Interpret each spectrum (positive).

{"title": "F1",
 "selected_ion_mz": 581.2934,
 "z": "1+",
 "ions": [[86.097, 7455, "C5H12N+"], [101.071, 1701, "C4H9N2O+"], [110.072, 4982, "C5H8N3+"], [120.081, 1523, "C8H10N+"], [136.076, 2390, "C8H10NO+"], [171.113, 2988, "C8H15N2O2+"], [173.092, 1982, "C7H13N2O3+"], [182.081, 3547, "C9H12NO3+"], [186.088, 2201, "C7H12N3O3+"], [197.129, 2156, "C10H17N2O2+"], [228.134, 9999, "C10H18N3O3+"], [230.114, 1693, "C9H16N3O4+"], [265.119, 2617, "C13H17N2O4+"], [269.125, 6347], [271.177, 5781, "C12H23N4O3+"], [283.129, 6083, "C13H19N2O5+"], [287.135, 3759], [299.172, 2131], [336.156, 2175, "C16H22N3O5+"], [382.209, 1864], [450.199, 2262, "C20H28N5O7+"], [501.337, 3315]]}
Annotation: Likely formula C26H40N6O9 ([M+H]+, ion C26H41N6O9+). Estimated probability 0.98. Observed at 505 s.

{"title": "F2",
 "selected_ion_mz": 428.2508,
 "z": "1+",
 "ions": [[70.066, 6386, "C4H8N+"], [72.082, 4162, "C4H10N+"], [84.045, 658, "C4H6NO+"], [84.081, 1018, "C5H10N+"], [86.097, 4050, "C5H12N+"], [110.072, 1099, "C5H8N3+"], [116.071, 1570, "C5H10NO2+"], [120.081, 1047, "C8H10N+"], [127.087, 4404, "C6H11N2O+"], [129.103, 3171, "C6H13N2O+"], [143.118, 1081, "C7H15N2O+"], [155.082, 9887, "C7H11N2O2+"], [157.097, 1265, "C7H13N2O2+"], [213.124, 1010, "C10H17N2O3+"], [214.118, 1005, "C9H16N3O3+"], [215.139, 9999, "C10H19N2O3+"], [217.118, 746, "C9H17N2O4+"], [226.155, 1016, "C11H20N3O2+"], [254.150, 1079, "C12H20N3O3+"], [255.134, 654], [272.161, 9032, "C12H22N3O4+"], [410.240, 2341, "C19H32N5O5+ loss of H2O"]]}
Annotation: Likely formula C19H33N5O6 ([M+H]+, ion C19H34N5O6+). Estimated probability 0.99. Observed at 506 s.
Chance of each structure for C19H33N5O6 [M+H]+: CC(C)C(NC(=O)C1CCCN1C(=O)CNC(=O)C(NC(=O)CN)C(C)C)C(=O)O (in silico) 0.19; other 0.81

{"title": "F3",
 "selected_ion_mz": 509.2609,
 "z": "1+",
 "ions": [[72.081, 5800, "C4H10N+"], [84.045, 1195, "C4H6NO+"], [84.081, 867, "C5H10N+"], [86.097, 2153, "C5H12N+"], [101.071, 1450, "C4H9N2O+"], [102.055, 812, "C4H8NO2+"], [110.072, 1744, "C5H8N3+"], [116.071, 1881, "C5H10NO2+"], [136.076, 1546, "C8H10NO+"], [171.149, 9999, "C9H19N2O+"], [173.075, 810], [182.081, 3840, "C9H12NO3+"], [195.065, 1083, "C10H11O4+"], [199.144, 5888, "C10H19N2O2+"], [201.070, 2165], [201.124, 1086, "C9H17N2O3+"], [213.124, 1667, "C10H17N2O3+"], [217.082, 909, "C8H13N2O5+"], [229.118, 1743, "C10H17N2O4+"], [245.077, 784, "C9H13N2O6+"], [247.108, 4978, "C13H15N2O3+"], [293.113, 9340, "C14H17N2O5+"]]}
Annotation: Likely formula C24H36N4O8 ([M+H]+, ion C24H37N4O8+). Estimated probability 1.00. Observed at 506 s.
Chance of each structure for C24H36N4O8 [M+H]+: CC(C)C(N)C(=O)NC(C(=O)NC(CCC(=O)O)C(=O)NC(Cc1ccc(O)cc1)C(=O)O)C(C)C (in silico) 0.12; other 0.88

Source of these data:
Source: Mus musculus
Mass spectrometer: Q-Exactive
Study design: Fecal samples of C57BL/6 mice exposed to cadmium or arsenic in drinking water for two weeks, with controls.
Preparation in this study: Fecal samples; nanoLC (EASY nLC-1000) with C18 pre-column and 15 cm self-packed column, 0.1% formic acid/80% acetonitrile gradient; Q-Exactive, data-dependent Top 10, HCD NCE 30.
Run details: time: 2 weeks exposure; strain: C57BL/6; material: feces; method: nanoLC Q-Exactive positive DDA; medium: drinking water
Data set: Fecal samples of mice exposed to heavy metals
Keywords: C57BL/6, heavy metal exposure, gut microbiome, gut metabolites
